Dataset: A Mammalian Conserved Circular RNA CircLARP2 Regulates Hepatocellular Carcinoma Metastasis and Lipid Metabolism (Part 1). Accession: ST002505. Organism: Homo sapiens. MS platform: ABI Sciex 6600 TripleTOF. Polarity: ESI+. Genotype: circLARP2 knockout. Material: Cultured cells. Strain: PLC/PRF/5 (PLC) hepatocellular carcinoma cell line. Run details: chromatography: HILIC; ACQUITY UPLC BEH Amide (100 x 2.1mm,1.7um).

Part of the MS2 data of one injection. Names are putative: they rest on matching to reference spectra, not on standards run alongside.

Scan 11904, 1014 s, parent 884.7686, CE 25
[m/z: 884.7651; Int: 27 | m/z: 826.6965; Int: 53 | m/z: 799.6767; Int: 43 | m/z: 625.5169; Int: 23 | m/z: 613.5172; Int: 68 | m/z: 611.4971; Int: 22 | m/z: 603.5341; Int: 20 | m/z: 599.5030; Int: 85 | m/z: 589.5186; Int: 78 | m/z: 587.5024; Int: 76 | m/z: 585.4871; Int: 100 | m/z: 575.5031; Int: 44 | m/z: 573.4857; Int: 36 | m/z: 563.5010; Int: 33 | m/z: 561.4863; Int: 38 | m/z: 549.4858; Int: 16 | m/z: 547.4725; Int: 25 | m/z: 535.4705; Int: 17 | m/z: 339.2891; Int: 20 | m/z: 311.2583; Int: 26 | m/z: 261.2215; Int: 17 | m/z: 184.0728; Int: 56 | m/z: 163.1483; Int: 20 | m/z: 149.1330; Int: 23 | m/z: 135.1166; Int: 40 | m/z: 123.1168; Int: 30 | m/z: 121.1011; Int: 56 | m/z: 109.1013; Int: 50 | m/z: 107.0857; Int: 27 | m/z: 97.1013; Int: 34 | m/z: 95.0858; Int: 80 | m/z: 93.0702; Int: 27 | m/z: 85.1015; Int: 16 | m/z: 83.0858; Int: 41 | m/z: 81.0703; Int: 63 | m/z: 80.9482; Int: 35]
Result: triacylglycerol; TG 53:5; C56H98O6; [M+NH4]+. Only the total of carbons and double bonds is known.
Annotated peaks: 884.7651: C56H102NO6+ (precursor); 603.5341: C39H71O4+; 599.5030: C39H67O4+; 589.5186: C38H69O4+; 587.5024: C38H67O4+; 585.4871: C38H65O4+; 575.5031: C37H67O4+; 547.4725: C35H63O4+; 339.2891: C21H39O3+; 311.2583: C19H35O3+; 261.2215: C18H29O+; 163.1483: C12H19+; 149.1330: C11H17+; 135.1166: C10H15+; 123.1168: C9H15+; 121.1011: C9H13+; 109.1013: C8H13+; 107.0857: C8H11+; 97.1013: C7H13+; 95.0858: C7H11+; 93.0702: C7H9+; 85.1015: C6H13+; 83.0858: C6H11+; 81.0703: C6H9+

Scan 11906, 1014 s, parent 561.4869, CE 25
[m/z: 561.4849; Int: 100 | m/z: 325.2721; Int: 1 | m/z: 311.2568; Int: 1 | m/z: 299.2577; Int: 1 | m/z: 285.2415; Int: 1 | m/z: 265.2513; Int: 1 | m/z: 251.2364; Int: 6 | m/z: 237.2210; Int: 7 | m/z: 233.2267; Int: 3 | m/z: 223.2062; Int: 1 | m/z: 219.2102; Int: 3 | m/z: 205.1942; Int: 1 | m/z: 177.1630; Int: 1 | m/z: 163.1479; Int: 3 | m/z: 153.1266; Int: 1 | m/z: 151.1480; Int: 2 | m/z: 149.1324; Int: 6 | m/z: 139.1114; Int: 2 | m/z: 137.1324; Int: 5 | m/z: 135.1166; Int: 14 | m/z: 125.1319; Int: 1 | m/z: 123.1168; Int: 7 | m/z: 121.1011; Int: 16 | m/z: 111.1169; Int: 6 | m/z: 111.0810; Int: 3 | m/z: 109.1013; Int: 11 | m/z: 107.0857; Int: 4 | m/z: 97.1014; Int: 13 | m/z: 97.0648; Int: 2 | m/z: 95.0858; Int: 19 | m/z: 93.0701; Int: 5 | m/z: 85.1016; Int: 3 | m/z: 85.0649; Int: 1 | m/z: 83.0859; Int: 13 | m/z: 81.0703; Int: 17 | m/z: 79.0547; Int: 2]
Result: Tentative: FA 18:2 (C18H32O2, [2M+H]+). The chain is known only by its carbons and double bonds. Compound class: fatty acid. Possibly an in-source product of 11904.
Annotated peaks: 561.4849: C36H65O4+ (precursor); 163.1479: C12H19+; 151.1480: C11H19+; 149.1324: C11H17+; 139.1114: C9H15O+; 137.1324: C10H17+; 135.1166: C10H15+; 123.1168: C9H15+; 121.1011: C9H13+; 111.1169: C8H15+; 111.0810: C7H11O+; 109.1013: C8H13+; 107.0857: C8H11+; 97.1014: C7H13+; 97.0648: C6H9O+; 95.0858: C7H11+; 93.0701: C7H9+; 85.1016: C6H13+; 85.0649: C5H9O+; 83.0859: C6H11+; 81.0703: C6H9+; 79.0547: C6H7+

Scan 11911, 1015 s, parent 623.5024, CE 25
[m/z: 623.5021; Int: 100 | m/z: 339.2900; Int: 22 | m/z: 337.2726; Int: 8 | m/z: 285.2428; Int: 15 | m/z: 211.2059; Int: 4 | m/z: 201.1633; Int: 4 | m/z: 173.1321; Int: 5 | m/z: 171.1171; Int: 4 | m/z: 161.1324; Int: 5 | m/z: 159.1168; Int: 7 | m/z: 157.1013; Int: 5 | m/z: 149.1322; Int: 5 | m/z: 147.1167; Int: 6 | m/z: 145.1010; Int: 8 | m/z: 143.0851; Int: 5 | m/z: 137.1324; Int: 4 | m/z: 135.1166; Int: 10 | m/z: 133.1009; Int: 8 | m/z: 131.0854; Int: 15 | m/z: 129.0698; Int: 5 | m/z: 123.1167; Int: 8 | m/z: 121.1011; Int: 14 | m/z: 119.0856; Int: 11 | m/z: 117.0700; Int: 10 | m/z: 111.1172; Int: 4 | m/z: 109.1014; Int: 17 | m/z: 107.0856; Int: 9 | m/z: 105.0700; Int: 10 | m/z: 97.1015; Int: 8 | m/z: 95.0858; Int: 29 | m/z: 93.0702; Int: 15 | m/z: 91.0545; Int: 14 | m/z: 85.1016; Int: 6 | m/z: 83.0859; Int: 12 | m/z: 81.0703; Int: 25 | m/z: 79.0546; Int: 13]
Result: C41H67O4+; most likely C41H68O5 as [M+H-H2O]+. No structure assigned. Likely class: Glycerolipids.
Annotated peaks: 623.5021: C41H67O4+ (precursor); 339.2900: C21H39O3+; 285.2428: C17H33O3+; 211.2059: C14H27O+; 201.1633: C15H21+; 173.1321: C13H17+; 171.1171: C13H15+; 161.1324: C12H17+; 159.1168: C12H15+; 157.1013: C12H13+; 149.1322: C11H17+; 147.1167: C11H15+; 145.1010: C11H13+; 143.0851: C11H11+; 137.1324: C10H17+; 135.1166: C10H15+; 133.1009: C10H13+; 131.0854: C10H11+; 129.0698: C10H9+; 123.1167: C9H15+; 121.1011: C9H13+; 119.0856: C9H11+; 117.0700: C9H9+; 111.1172: C8H15+; 109.1014: C8H13+; 107.0856: C8H11+; 105.0700: C8H9+; 97.1015: C7H13+; 95.0858: C7H11+; 93.0702: C7H9+; 91.0545: C7H7+; 85.1016: C6H13+; 83.0859: C6H11+; 81.0703: C6H9+; 79.0546: C6H7+

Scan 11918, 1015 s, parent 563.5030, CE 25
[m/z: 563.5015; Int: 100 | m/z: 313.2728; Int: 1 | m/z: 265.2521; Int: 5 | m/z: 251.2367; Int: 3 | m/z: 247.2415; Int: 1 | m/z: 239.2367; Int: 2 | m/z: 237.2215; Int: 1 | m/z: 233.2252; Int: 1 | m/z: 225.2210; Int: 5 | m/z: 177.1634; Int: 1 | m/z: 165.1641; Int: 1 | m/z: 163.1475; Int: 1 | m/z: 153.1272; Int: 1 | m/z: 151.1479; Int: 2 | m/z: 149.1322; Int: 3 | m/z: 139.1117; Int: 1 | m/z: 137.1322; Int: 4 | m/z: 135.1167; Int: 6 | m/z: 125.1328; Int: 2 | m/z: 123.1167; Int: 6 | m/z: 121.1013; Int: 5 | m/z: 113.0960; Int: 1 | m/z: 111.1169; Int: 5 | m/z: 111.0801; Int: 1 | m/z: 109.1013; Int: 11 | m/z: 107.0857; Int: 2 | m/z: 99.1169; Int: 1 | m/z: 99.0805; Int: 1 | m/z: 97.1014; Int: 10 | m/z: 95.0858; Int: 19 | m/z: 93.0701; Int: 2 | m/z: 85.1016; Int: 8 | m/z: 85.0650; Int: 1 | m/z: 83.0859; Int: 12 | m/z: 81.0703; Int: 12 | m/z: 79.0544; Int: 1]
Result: Composition C36H67O4+; not identified further. Likely class: Glycerolipids.
Annotated peaks: 563.5015: C36H67O4+ (precursor); 265.2521: C18H33O+; 251.2367: C17H31O+; 247.2415: C18H31+; 239.2367: C16H31O+; 237.2215: C16H29O+; 225.2210: C15H29O+; 165.1641: C12H21+; 163.1475: C12H19+; 151.1479: C11H19+; 149.1322: C11H17+; 137.1322: C10H17+; 135.1167: C10H15+; 125.1328: C9H17+; 123.1167: C9H15+; 121.1013: C9H13+; 111.1169: C8H15+; 109.1013: C8H13+; 107.0857: C8H11+; 99.1169: C7H15+; 97.1014: C7H13+; 95.0858: C7H11+; 93.0701: C7H9+; 85.1016: C6H13+; 83.0859: C6H11+; 81.0703: C6H9+

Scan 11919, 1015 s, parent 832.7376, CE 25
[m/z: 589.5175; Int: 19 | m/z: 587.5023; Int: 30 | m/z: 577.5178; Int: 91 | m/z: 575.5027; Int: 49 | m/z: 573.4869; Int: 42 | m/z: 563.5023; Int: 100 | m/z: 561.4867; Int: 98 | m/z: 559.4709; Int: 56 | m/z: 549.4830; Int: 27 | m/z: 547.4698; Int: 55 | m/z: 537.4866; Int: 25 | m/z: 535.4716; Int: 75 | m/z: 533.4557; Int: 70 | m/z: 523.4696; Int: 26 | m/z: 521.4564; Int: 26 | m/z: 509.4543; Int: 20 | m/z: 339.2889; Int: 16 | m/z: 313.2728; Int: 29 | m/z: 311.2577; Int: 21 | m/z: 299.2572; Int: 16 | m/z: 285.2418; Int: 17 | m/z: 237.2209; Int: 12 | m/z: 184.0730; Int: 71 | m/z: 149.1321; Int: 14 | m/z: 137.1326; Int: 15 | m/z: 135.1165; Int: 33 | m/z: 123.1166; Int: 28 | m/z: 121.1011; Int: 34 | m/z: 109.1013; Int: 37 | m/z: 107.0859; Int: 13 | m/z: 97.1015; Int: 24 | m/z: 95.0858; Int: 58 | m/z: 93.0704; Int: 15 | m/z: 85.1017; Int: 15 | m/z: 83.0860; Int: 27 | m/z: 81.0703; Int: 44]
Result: Level 3: TG 49:3 | C52H94O6 | [M+NH4]+. Only the total of carbons and double bonds is known.
Annotated peaks: 587.5023: C38H67O4+; 577.5178: C37H69O4+; 575.5027: C37H67O4+; 573.4869: C37H65O4+; 563.5023: C36H67O4+; 561.4867: C36H65O4+; 559.4709: C36H63O4+; 537.4866: C34H65O4+; 535.4716: C34H63O4+; 533.4557: C34H61O4+; 521.4564: C33H61O4+; 339.2889: C21H39O3+; 311.2577: C19H35O3+; 285.2418: C17H33O3+; 237.2209: C16H29O+; 149.1321: C11H17+; 137.1326: C10H17+; 135.1165: C10H15+; 123.1166: C9H15+; 121.1011: C9H13+; 109.1013: C8H13+; 107.0859: C8H11+; 97.1015: C7H13+; 95.0858: C7H11+; 93.0704: C7H9+; 85.1017: C6H13+; 83.0860: C6H11+; 81.0703: C6H9+

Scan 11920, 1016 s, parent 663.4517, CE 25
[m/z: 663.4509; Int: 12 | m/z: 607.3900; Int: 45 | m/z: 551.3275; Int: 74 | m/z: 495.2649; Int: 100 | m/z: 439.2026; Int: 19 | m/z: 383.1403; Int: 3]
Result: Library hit: Tris(2,4-di-tert-butylphenyl)phosphate; C42H63O4P; [M+H]+; CC(C)(C)c1ccc(OP(=O)(Oc2ccc(C(C)(C)C)cc2C(C)(C)C)Oc2ccc(C(C)(C)C)cc2C(C)(C)C)c(C(C)(C)C)c1. Isomers are not excluded. Belongs to Organic acids and derivatives > Organic phosphoric acids and derivatives.
Annotated peaks: 663.4509: C42H64O4P+ (precursor); 607.3900: C38H56O4P+; 551.3275: C34H48O4P+; 495.2649: C30H40O4P+; 439.2026: C26H32O4P+; 383.1403: C22H24O4P+

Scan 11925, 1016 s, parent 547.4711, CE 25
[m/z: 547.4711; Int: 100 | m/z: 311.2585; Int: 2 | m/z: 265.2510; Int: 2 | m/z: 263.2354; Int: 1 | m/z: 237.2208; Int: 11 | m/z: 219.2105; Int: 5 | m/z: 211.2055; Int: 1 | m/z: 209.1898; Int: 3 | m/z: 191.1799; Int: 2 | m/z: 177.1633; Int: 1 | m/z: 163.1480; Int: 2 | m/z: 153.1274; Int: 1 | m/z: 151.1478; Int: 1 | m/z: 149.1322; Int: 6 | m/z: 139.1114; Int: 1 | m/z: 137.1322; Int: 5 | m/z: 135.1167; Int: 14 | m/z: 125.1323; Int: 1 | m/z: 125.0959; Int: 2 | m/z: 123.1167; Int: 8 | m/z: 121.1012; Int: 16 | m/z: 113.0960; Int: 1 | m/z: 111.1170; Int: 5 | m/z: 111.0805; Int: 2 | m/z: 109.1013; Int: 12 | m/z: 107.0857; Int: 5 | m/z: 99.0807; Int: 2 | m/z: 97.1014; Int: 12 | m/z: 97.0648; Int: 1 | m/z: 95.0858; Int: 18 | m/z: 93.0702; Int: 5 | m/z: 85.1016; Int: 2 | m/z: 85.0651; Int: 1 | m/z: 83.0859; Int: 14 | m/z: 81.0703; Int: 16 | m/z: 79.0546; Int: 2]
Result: Composition C35H63O4+; not identified further. Likely class: Glycerolipids.
Annotated peaks: 547.4711: C35H63O4+ (precursor); 311.2585: C19H35O3+; 237.2208: C16H29O+; 219.2105: C16H27+; 211.2055: C14H27O+; 209.1898: C14H25O+; 191.1799: C14H23+; 177.1633: C13H21+; 163.1480: C12H19+; 153.1274: C10H17O+; 151.1478: C11H19+; 149.1322: C11H17+; 139.1114: C9H15O+; 137.1322: C10H17+; 135.1167: C10H15+; 125.1323: C9H17+; 125.0959: C8H13O+; 123.1167: C9H15+; 121.1012: C9H13+; 113.0960: C7H13O+; 111.1170: C8H15+; 111.0805: C7H11O+; 109.1013: C8H13+; 107.0857: C8H11+; 99.0807: C6H11O+; 97.1014: C7H13+; 97.0648: C6H9O+; 95.0858: C7H11+; 93.0702: C7H9+; 85.1016: C6H13+; 85.0651: C5H9O+; 83.0859: C6H11+; 81.0703: C6H9+; 79.0546: C6H7+

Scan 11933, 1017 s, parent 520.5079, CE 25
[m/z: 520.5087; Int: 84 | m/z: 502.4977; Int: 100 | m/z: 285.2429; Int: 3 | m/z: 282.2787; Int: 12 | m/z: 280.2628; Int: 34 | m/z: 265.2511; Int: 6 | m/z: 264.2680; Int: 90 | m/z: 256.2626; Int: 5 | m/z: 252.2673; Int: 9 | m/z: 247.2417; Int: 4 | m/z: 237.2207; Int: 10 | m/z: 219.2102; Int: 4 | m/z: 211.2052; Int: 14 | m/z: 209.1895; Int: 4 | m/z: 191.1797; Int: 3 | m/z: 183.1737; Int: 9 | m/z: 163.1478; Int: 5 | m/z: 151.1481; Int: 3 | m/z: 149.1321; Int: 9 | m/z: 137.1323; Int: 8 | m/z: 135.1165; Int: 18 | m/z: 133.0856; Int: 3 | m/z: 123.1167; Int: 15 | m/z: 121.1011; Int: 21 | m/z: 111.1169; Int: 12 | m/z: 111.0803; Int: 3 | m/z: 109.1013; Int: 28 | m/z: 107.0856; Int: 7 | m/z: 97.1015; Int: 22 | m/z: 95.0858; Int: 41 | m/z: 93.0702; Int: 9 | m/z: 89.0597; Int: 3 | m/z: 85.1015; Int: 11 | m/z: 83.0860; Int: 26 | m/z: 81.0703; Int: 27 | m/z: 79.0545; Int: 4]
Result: Fragments are those of a ceramide. Mass fits Cer 18:1;O2/16:0, C34H67NO3, as [M+H-H2O]+. Double-bond positions are not determined.
Annotated peaks: 520.5087: C34H66NO2+ (precursor); 502.4977: C34H64NO+; 282.2787: C18H36NO+; 264.2680: C18H34N+; 237.2207: C16H29O+; 219.2102: C16H27+; 211.2052: C14H27O+; 183.1737: C12H23O+; 163.1478: C12H19+; 149.1321: C11H17+; 137.1323: C10H17+; 135.1165: C10H15+; 123.1167: C9H15+; 121.1011: C9H13+; 111.1169: C8H15+; 109.1013: C8H13+; 107.0856: C8H11+; 97.1015: C7H13+; 95.0858: C7H11+; 93.0702: C7H9+; 85.1015: C6H13+; 83.0860: C6H11+; 81.0703: C6H9+

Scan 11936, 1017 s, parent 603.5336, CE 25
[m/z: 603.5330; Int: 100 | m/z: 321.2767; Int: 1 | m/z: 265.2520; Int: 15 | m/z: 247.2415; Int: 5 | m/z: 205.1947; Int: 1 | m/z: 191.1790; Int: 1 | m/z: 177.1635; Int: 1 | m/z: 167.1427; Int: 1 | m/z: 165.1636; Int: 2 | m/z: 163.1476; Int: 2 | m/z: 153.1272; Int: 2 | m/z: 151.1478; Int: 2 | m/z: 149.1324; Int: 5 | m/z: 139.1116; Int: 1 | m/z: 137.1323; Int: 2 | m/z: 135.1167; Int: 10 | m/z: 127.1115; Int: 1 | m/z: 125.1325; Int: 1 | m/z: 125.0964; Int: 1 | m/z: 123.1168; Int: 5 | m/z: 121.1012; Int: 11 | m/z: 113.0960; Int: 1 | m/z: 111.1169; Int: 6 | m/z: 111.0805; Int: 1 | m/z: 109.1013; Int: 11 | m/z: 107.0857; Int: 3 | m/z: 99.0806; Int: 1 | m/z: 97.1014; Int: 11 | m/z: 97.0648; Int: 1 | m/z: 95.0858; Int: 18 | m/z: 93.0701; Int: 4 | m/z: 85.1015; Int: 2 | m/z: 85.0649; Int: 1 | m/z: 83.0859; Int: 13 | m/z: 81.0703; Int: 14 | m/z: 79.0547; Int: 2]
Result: Composition C39H71O4+; not identified further. Likely class: Glycerolipids.
Annotated peaks: 603.5330: C39H71O4+ (precursor); 265.2520: C18H33O+; 247.2415: C18H31+; 177.1635: C13H21+; 165.1636: C12H21+; 163.1476: C12H19+; 153.1272: C10H17O+; 151.1478: C11H19+; 149.1324: C11H17+; 139.1116: C9H15O+; 137.1323: C10H17+; 135.1167: C10H15+; 125.1325: C9H17+; 123.1168: C9H15+; 121.1012: C9H13+; 113.0960: C7H13O+; 111.1169: C8H15+; 111.0805: C7H11O+; 109.1013: C8H13+; 107.0857: C8H11+; 99.0806: C6H11O+; 97.1014: C7H13+; 97.0648: C6H9O+; 95.0858: C7H11+; 93.0701: C7H9+; 85.1015: C6H13+; 85.0649: C5H9O+; 83.0859: C6H11+; 81.0703: C6H9+; 79.0547: C6H7+

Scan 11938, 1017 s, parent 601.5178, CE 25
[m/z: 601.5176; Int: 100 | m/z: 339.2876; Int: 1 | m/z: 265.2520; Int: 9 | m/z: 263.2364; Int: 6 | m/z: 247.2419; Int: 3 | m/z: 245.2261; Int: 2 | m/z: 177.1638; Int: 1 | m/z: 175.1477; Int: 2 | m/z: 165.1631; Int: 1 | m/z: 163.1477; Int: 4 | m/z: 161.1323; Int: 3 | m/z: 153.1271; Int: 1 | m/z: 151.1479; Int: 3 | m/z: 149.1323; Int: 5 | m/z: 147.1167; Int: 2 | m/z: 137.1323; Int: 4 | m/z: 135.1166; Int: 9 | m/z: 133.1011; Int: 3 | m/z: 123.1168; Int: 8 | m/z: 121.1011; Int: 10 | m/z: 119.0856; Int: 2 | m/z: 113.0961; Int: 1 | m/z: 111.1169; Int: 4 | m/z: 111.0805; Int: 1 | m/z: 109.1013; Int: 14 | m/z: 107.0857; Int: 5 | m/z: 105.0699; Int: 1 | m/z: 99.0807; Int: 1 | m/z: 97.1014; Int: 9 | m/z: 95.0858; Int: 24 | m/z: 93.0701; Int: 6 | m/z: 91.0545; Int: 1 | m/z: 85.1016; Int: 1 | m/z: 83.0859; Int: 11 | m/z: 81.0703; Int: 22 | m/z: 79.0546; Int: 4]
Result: Composition C39H69O4+; not identified further. Likely class: Glycerolipids.
Annotated peaks: 601.5176: C39H69O4+ (precursor); 265.2520: C18H33O+; 263.2364: C18H31O+; 247.2419: C18H31+; 245.2261: C18H29+; 177.1638: C13H21+; 175.1477: C13H19+; 165.1631: C12H21+; 163.1477: C12H19+; 161.1323: C12H17+; 153.1271: C10H17O+; 151.1479: C11H19+; 149.1323: C11H17+; 147.1167: C11H15+; 137.1323: C10H17+; 135.1166: C10H15+; 133.1011: C10H13+; 123.1168: C9H15+; 121.1011: C9H13+; 119.0856: C9H11+; 113.0961: C7H13O+; 111.1169: C8H15+; 111.0805: C7H11O+; 109.1013: C8H13+; 107.0857: C8H11+; 105.0699: C8H9+; 99.0807: C6H11O+; 97.1014: C7H13+; 95.0858: C7H11+; 93.0701: C7H9+; 91.0545: C7H7+; 85.1016: C6H13+; 83.0859: C6H11+; 81.0703: C6H9+; 79.0546: C6H7+

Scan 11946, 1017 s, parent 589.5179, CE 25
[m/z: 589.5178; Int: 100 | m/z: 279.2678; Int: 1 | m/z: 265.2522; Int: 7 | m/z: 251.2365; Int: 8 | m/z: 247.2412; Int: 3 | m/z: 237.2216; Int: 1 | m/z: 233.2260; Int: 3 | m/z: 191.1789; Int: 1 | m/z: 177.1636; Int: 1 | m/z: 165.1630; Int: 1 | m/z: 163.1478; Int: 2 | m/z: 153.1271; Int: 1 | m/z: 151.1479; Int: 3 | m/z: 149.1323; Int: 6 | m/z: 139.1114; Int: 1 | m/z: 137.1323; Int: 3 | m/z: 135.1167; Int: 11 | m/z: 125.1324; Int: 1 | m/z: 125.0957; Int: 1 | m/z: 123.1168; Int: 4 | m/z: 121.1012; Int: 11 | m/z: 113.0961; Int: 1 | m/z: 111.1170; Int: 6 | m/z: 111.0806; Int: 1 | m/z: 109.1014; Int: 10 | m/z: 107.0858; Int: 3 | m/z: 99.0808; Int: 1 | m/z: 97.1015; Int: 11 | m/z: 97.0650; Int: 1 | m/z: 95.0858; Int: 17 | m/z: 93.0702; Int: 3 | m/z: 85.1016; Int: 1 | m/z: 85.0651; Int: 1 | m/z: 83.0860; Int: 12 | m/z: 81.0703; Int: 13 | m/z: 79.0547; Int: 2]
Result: Composition C38H69O4+; not identified further. Likely class: Glycerolipids.
Annotated peaks: 589.5178: C38H69O4+ (precursor); 279.2678: C19H35O+; 265.2522: C18H33O+; 251.2365: C17H31O+; 237.2216: C16H29O+; 233.2260: C17H29+; 191.1789: C14H23+; 177.1636: C13H21+; 165.1630: C12H21+; 163.1478: C12H19+; 153.1271: C10H17O+; 151.1479: C11H19+; 149.1323: C11H17+; 139.1114: C9H15O+; 137.1323: C10H17+; 135.1167: C10H15+; 125.1324: C9H17+; 123.1168: C9H15+; 121.1012: C9H13+; 113.0961: C7H13O+; 111.1170: C8H15+; 111.0806: C7H11O+; 109.1014: C8H13+; 107.0858: C8H11+; 99.0808: C6H11O+; 97.1015: C7H13+; 95.0858: C7H11+; 93.0702: C7H9+; 85.1016: C6H13+; 85.0651: C5H9O+; 83.0860: C6H11+; 81.0703: C6H9+; 79.0547: C6H7+

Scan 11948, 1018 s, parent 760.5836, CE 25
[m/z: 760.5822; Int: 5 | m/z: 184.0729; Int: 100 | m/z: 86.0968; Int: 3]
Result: C42H83NO8P+; most likely C42H82NO8P as [M+H]+. No structure assigned. Likely class: Glycerophospholipids.
Annotated peaks: 760.5822: C42H83NO8P+ (precursor); 184.0729: C5H15NO4P+
